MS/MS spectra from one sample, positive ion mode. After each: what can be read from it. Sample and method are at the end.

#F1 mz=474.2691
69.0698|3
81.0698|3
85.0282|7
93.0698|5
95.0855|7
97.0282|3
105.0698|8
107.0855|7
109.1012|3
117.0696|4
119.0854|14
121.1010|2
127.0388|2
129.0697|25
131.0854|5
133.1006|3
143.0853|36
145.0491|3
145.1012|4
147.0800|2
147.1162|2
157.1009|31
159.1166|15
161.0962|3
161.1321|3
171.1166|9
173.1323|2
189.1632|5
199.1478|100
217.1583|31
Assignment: Ion C23H40NO9+, likely [M+NH4]+ of C23H36O9; structure open. Class: Prenol lipids. Estimated probability 0.99. RT = 5.7 min.
Peak assignments: 217.1583: C15H21O+; 199.1478: C15H19+; 189.1632: C14H21+; 171.1166: C13H15+; 159.1166: C12H15+; 157.1009: C12H13+; 143.0853: C11H11+; 131.0854: C10H11+; 129.0697: C10H9+; 119.0854: C9H11+; 107.0855: C8H11+; 105.0698: C8H9+; 95.0855: C7H11+; 93.0698: C7H9+; 85.0282: C4H5O2+

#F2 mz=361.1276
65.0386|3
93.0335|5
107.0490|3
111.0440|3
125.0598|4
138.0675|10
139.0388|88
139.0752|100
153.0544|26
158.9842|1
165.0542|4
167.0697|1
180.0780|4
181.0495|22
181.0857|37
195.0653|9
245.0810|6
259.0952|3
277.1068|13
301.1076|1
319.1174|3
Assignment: Ion C19H21O7+, likely [M+H]+ of C19H20O7; structure open. Estimated probability 0.99. RT = 5.9 min.
Peak assignments: 277.1068: C15H17O5+ loss of C4H4O2; 245.0810: C14H13O4+ loss of C5H8O3; 195.0653: C10H11O4+ loss of C9H10O3; 181.0857: C10H13O3+ loss of C9H8O4; 181.0495: C9H9O4+ loss of C10H12O3; 165.0542: C9H9O3+ loss of C10H12O4; 153.0544: C8H9O3+; 139.0752: C8H11O2+; 139.0388: C7H7O3+; 138.0675: C8H10O2+•; 125.0598: C7H9O2+; 93.0335: C6H5O+

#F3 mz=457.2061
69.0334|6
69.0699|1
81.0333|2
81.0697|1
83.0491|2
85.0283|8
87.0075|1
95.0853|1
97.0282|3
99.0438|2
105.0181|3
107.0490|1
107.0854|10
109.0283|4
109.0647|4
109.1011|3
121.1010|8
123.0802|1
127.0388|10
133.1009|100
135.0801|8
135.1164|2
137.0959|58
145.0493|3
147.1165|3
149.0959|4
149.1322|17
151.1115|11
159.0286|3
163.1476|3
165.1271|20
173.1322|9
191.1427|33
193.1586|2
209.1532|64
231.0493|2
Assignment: The ion is C22H33O10+. Class: Fatty Acyls. Estimated probability 1.00. RT = 5.7 min.
Peak assignments: 209.1532: C13H21O2+; 191.1427: C13H19O+; 173.1322: C13H17+; 165.1271: C11H17O+; 151.1115: C10H15O+; 149.1322: C11H17+; 149.0959: C10H13O+; 137.0959: C9H13O+; 135.0801: C9H11O+; 133.1009: C10H13+; 127.0388: C6H7O3+; 121.1010: C9H13+; 109.0647: C7H9O+; 109.0283: C6H5O2+; 107.0854: C8H11+; 85.0283: C4H5O2+; 69.0334: C4H5O+

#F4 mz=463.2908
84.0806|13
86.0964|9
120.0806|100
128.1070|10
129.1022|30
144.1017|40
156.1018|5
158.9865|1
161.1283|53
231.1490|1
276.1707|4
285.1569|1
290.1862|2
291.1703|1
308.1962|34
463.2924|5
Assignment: Ion C24H39N4O5+, likely [M+H]+ of C24H38N4O5; structure open. Class: Polypeptides. Estimated probability 1.00. RT = 5.6 min.
Structure candidates for C24H38N4O5 [M+H]+, most likely first: COC(=O)C(CCCCN)NC(=O)C(Cc1ccccc1)NC(=O)C(CC(C)C)NC(C)=O (in silico): 0.14; CCC(C)C(NC(C)=O)C(=O)NC(Cc1ccccc1)C(=O)NC(CCCCN)C(=O)OC (in silico): 0.05; other: 0.81
Peak assignments: 463.2924: C24H39N4O5+ precursor; 308.1962: C16H26N3O3+ loss of C8H13NO2; 161.1283: C7H17N2O2+; 156.1018: C8H14NO2+; 144.1017: C7H14NO2+; 129.1022: C6H13N2O+; 128.1070: C7H14NO+; 120.0806: C8H10N+; 86.0964: C5H12N+; 84.0806: C5H10N+

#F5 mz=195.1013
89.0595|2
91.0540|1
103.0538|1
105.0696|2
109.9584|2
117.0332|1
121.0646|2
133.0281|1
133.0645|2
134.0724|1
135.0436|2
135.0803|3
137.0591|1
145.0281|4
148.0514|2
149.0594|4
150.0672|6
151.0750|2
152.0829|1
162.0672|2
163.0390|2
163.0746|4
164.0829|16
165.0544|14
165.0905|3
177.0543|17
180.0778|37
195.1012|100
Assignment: The ion is C11H15O3+. Estimated probability 1.00. RT = 5.6 min.
Peak assignments: 195.1012: C11H15O3+ precursor; 180.0778: C10H12O3+•; 165.0905: C10H13O2+ loss of CH2O; 165.0544: C9H9O3+ loss of C2H6; 164.0829: C10H12O2+•; 163.0746: C10H11O2+ loss of CH4O; 151.0750: C9H11O2+ loss of C2H4O; 150.0672: C9H10O2+•; 149.0594: C9H9O2+ loss of C2H6O; 135.0803: C9H11O+ loss of C2H4O2; 135.0436: C8H7O2+ loss of C3H8O; 133.0645: C9H9O+ loss of C2H6O2; 121.0646: C8H9O+ loss of C3H6O2; 105.0696: C8H9+ loss of C3H6O3

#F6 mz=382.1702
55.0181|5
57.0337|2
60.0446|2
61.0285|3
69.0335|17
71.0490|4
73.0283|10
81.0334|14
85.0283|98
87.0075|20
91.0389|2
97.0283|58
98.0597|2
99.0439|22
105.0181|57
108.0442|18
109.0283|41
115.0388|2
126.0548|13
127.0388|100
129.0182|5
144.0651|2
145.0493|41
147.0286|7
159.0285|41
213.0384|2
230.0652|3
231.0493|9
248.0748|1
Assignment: Ion C15H28NO10+, likely [M+NH4]+ of C15H24O10; structure open. Estimated probability 0.91. RT = 5.7 min.
Structure candidates for C15H24O10 [M+NH4]+, most likely first: CCCCCC(=O)OC1OC(COC(=O)CC(=O)O)C(O)C(O)C1O (in silico): 0.20; other: 0.80
Peak assignments: 159.0285: C6H7O5+; 147.0286: C5H7O5+; 145.0493: C6H9O4+; 129.0182: C5H5O4+; 127.0388: C6H7O3+; 109.0283: C6H5O2+; 105.0181: C3H5O4+; 99.0439: C5H7O2+; 97.0283: C5H5O2+; 87.0075: C3H3O3+; 85.0283: C4H5O2+; 81.0334: C5H5O+; 73.0283: C3H5O2+; 69.0335: C4H5O+; 55.0181: C3H3O+

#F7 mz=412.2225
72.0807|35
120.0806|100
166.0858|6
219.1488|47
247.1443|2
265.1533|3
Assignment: Ion C23H30N3O4+, likely [M+H]+ of C23H29N3O4; structure open. Estimated probability 1.00. RT = 5.5 min.
Structure candidates for C23H29N3O4 [M+H]+, most likely first: Val-Phe-Phe, CC(C)C(N)C(=O)NC(Cc1ccccc1)C(=O)NC(Cc1ccccc1)C(=O)O: 0.30; Phe-Val-Phe, CC(C)C(NC(=O)C(N)Cc1ccccc1)C(=O)NC(Cc1ccccc1)C(=O)O: 0.04; other: 0.66
Peak assignments: 219.1488: C13H19N2O+ loss of C10H11NO3; 166.0858: C9H12NO2+; 120.0806: C8H10N+; 72.0807: C4H10N+

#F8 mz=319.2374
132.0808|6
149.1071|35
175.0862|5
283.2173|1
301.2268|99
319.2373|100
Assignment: Ion C19H31N2O2+, likely [M+H]+ of C19H30N2O2; structure open. Class: Pyridines and derivatives. Estimated probability 1.00. RT = 5.5 min.
Peak assignments: 319.2373: C19H31N2O2+ precursor; 301.2268: C19H29N2O+ loss of H2O; 175.0862: C10H11N2O+ loss of C9H20O; 149.1071: C9H13N2+ loss of C10H18O2; 132.0808: C9H10N+ loss of C10H21NO2

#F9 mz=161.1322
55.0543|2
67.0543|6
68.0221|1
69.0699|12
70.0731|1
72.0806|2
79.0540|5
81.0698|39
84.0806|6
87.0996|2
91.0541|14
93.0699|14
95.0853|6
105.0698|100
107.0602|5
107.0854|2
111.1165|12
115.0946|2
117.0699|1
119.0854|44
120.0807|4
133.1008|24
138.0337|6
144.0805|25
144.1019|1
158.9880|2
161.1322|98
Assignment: The ion is C12H17+. May be an in-source fragment. Estimated probability 0.99. RT = 5.7 min.
Peak assignments: 161.1322: C12H17+ precursor; 133.1008: C10H13+ loss of C2H4; 119.0854: C9H11+ loss of C3H6; 111.1165: C8H15+ loss of C4H2; 105.0698: C8H9+ loss of C4H8; 95.0853: C7H11+ loss of C5H6; 93.0699: C7H9+ loss of C5H8; 91.0541: C7H7+ loss of C5H10; 81.0698: C6H9+ loss of C6H8; 79.0540: C6H7+ loss of C6H10; 69.0699: C5H9+ loss of C7H8; 67.0543: C5H7+ loss of C7H10

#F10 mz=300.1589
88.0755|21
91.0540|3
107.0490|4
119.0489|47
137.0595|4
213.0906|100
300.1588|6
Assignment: Ion C18H22NO3+, likely [M+H]+ of C18H21NO3; structure open. Estimated probability 0.99. RT = 5.6 min.
Peak assignments: 300.1588: C18H22NO3+ precursor; 213.0906: C14H13O2+ loss of C4H9NO; 137.0595: C8H9O2+ loss of C10H13NO; 119.0489: C8H7O+ loss of C10H15NO2; 88.0755: C4H10NO+

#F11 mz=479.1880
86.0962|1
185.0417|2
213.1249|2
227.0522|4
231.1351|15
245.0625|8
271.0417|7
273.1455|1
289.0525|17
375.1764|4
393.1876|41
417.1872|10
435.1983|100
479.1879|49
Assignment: Ion C22H32NaO10+, likely [M+Na]+ of C22H32O10; structure open. Estimated probability 0.97. RT = 5.8 min.
Structure candidates for C22H32O10 [M+Na]+, most likely first: CC1=CC(=O)CC(C)(C)C1C=CC(C)OC1OC(COC(=O)CC(=O)O)C(O)C(O)C1O (in silico): 0.16; other: 0.84
Peak assignments: 479.1879: C22H32NaO10+ precursor; 435.1983: C21H32NaO8+ loss of CO2; 417.1872: C21H30NaO7+ loss of CH2O3; 393.1876: C19H30NaO7+ loss of C3H2O3; 289.0525: C9H14NaO9+ loss of C13H18O; 271.0417: C9H12NaO8+; 245.0625: C8H14NaO7+; 231.1351: C13H20NaO2+

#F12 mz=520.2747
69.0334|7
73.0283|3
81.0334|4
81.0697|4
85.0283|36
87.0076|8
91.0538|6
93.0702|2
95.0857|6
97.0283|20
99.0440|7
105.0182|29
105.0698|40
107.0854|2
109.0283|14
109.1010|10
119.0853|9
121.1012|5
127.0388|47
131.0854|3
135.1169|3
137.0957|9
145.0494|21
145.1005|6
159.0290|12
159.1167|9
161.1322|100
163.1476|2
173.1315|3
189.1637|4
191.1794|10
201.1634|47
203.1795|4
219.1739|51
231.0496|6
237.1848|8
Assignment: Ion C24H42NO11+, likely [M+NH4]+ of C24H38O11; structure open. Estimated probability 0.99. RT = 5.8 min.
Peak assignments: 237.1848: C15H25O2+; 231.0496: C9H11O7+; 219.1739: C15H23O+; 201.1634: C15H21+; 191.1794: C14H23+; 161.1322: C12H17+; 159.1167: C12H15+; 159.0290: C6H7O5+; 145.1005: C11H13+; 145.0494: C6H9O4+; 137.0957: C9H13O+; 127.0388: C6H7O3+; 121.1012: C9H13+; 119.0853: C9H11+; 109.1010: C8H13+; 109.0283: C6H5O2+; 105.0698: C8H9+; 105.0182: C3H5O4+; 99.0440: C5H7O2+; 97.0283: C5H5O2+; 95.0857: C7H11+; 91.0538: C7H7+; 87.0076: C3H3O3+; 85.0283: C4H5O2+; 81.0697: C6H9+; 81.0334: C5H5O+; 69.0334: C4H5O+

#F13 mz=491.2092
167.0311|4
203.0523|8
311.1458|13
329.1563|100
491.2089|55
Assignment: Ion C20H36NaO12+, likely [M+Na]+ of C20H36O12; structure open. Estimated probability 0.98. RT = 5.6 min.
Peak assignments: 491.2089: C20H36NaO12+ precursor; 329.1563: C14H26NaO7+ loss of C6H10O5; 311.1458: C14H24NaO6+ loss of C6H12O6; 203.0523: C6H12NaO6+

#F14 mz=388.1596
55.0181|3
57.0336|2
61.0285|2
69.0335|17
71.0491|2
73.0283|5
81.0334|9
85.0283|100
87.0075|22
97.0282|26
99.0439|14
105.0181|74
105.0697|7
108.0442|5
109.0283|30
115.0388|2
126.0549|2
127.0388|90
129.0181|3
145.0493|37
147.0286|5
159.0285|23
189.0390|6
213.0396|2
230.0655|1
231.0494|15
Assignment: Ion C17H26NO9+, likely [M+NH4]+ of C17H22O9; structure open. Class: Organooxygen compounds. Estimated probability 0.99. RT = 5.5 min.
Structure candidates for C17H22O9 [M+NH4]+, most likely first: O=C(O)CC(=O)OCC1OC(OCCc2ccccc2)C(O)C(O)C1O (in silico): 0.15; other: 0.85
Peak assignments: 231.0494: C9H11O7+ loss of C8H15NO2; 189.0390: C7H9O6+ loss of C10H17NO3; 159.0285: C6H7O5+; 147.0286: C5H7O5+; 145.0493: C6H9O4+; 127.0388: C6H7O3+; 109.0283: C6H5O2+; 105.0697: C8H9+; 105.0181: C3H5O4+; 99.0439: C5H7O2+; 97.0282: C5H5O2+; 87.0075: C3H3O3+; 85.0283: C4H5O2+; 81.0334: C5H5O+; 73.0283: C3H5O2+; 69.0335: C4H5O+

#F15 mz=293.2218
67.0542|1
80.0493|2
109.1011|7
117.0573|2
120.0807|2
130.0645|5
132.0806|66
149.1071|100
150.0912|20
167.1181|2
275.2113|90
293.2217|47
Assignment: Ion C17H29N2O2+, likely [M+H]+ of C17H28N2O2; structure open. Class: Pyridines and derivatives. Estimated probability 0.98. RT = 5.7 min.
Structure candidates for C17H28N2O2 [M+H]+, most likely first: CCCCCCCC(=O)NCCCC(O)c1cccnc1 (in silico): 0.20; other: 0.80
Peak assignments: 293.2217: C17H29N2O2+ precursor; 275.2113: C17H27N2O+ loss of H2O; 150.0912: C9H12NO+ loss of C8H17NO; 149.1071: C9H13N2+ loss of C8H16O2; 132.0806: C9H10N+ loss of C8H19NO2; 130.0645: C9H8N+ loss of C8H21NO2; 109.1011: C8H13+ loss of C9H16N2O2

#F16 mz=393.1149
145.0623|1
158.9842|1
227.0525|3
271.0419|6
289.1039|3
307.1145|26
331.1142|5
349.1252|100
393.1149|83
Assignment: Ion C17H22NaO9+, likely [M+Na]+ of C17H22O9; structure open. Class: Organooxygen compounds. Estimated probability 0.98. RT = 5.5 min.
Peak assignments: 393.1149: C17H22NaO9+ precursor; 349.1252: C16H22NaO7+ loss of CO2; 331.1142: C16H20NaO6+ loss of CH2O3; 307.1145: C14H20NaO6+ loss of C3H2O3; 271.0419: C9H12NaO8+ loss of C8H10O

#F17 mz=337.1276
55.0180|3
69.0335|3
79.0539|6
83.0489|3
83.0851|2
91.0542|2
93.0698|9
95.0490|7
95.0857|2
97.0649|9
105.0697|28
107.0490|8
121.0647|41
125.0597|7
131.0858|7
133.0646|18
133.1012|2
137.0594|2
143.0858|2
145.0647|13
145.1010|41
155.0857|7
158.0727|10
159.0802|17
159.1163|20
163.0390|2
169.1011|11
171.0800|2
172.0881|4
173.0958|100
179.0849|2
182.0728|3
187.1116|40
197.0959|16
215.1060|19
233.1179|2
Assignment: Ion C17H21O7+, likely [M+H]+ of C17H20O7; structure open. Estimated probability 0.81. RT = 5.7 min.
Peak assignments: 215.1060: C14H15O2+ loss of C3H6O5; 197.0959: C14H13O+ loss of C3H8O6; 187.1116: C13H15O+ loss of C4H6O6; 173.0958: C12H13O+ loss of C5H8O6; 169.1011: C13H13+ loss of C4H8O7; 159.1163: C12H15+ loss of C5H6O7; 159.0802: C11H11O+ loss of C6H10O6; 155.0857: C12H11+ loss of C5H10O7; 145.1010: C11H13+ loss of C6H8O7; 145.0647: C10H9O+ loss of C7H12O6; 133.0646: C9H9O+; 131.0858: C10H11+; 125.0597: C7H9O2+; 121.0647: C8H9O+; 107.0490: C7H7O+; 105.0697: C8H9+; 97.0649: C6H9O+; 95.0490: C6H7O+; 93.0698: C7H9+; 79.0539: C6H7+

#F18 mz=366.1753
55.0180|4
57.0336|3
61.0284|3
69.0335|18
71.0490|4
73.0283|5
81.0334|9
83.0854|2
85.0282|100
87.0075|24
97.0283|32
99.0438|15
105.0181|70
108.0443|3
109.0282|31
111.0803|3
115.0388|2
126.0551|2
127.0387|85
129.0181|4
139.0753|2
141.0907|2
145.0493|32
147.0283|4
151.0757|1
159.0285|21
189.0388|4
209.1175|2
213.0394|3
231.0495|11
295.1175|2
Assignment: Ion C15H28NO9+, likely [M+NH4]+ of C15H24O9; structure open. Estimated probability 1.00. RT = 5.6 min.
Structure candidates for C15H24O9 [M+NH4]+, most likely first: CCC=CCCOC1OC(COC(=O)CC(=O)O)C(O)C(O)C1O: 0.43; other: 0.57
Peak assignments: 159.0285: C6H7O5+; 147.0283: C5H7O5+; 145.0493: C6H9O4+; 127.0387: C6H7O3+; 109.0282: C6H5O2+; 105.0181: C3H5O4+; 99.0438: C5H7O2+; 97.0283: C5H5O2+; 87.0075: C3H3O3+; 85.0282: C4H5O2+; 81.0334: C5H5O+; 73.0283: C3H5O2+; 71.0490: C4H7O+; 69.0335: C4H5O+

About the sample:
Source: Nicotiana benthamiana
Instrument: Q Exactive
Study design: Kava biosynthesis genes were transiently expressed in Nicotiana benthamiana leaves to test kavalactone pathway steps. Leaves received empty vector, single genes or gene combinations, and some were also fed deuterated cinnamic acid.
Sample: genotype: empty vector control
Project: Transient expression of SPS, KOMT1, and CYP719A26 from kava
